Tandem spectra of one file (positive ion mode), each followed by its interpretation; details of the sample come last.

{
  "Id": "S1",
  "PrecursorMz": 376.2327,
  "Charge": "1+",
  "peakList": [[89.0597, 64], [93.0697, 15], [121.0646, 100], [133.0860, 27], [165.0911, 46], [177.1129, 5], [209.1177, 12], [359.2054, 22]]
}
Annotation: The ion is C18H34NO7+. Retention time: 3.9 min.

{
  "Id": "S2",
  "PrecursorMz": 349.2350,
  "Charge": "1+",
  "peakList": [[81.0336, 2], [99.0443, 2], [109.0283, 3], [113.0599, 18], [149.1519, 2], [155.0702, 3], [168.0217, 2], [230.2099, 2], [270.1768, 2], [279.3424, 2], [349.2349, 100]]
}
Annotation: The ion is C19H34NaO4+. This ion alone may not settle the call. Retention time: 4.8 min.

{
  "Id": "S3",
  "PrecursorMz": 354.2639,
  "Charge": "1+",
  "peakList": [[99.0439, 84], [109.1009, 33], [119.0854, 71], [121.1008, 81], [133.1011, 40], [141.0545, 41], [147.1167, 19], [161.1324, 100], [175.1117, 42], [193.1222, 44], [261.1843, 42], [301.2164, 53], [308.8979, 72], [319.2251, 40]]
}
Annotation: Peaks explained: 161.1324 C12H17+, 99.0439 C5H7O2+. C20H36NO4+; most likely C20H32O4 as [M+NH4]+. No structure assigned. Retention time: 5.0 min.

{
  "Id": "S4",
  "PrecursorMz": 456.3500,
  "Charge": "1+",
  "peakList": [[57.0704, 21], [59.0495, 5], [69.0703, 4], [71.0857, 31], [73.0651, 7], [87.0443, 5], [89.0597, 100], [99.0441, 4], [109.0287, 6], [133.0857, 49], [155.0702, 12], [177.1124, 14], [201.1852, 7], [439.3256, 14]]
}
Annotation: C22H50NO8+; most likely C22H46O8 as [M+NH4]+. No structure assigned. Retention time: 5.4 min.
Structure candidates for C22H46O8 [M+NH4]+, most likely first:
  CCCCCCCCOCCOCCOCCOCCOCCOCCOCCO (47%)
  CCCCC(CC)COCCOCCOCCOCCOCCOCCOCCO (9%)
  not listed (44%)

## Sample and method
Sample origin: Homo sapiens
Acquired on: Q Exactive
Preparation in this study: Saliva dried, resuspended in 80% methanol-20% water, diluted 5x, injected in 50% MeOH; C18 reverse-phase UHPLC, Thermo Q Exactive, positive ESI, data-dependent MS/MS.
Sample metadata: time: 12:00 h; material: saliva; extract: 80% methanol
Project: SEED - Saliva Dataset
Keywords: saliva, human, SEED
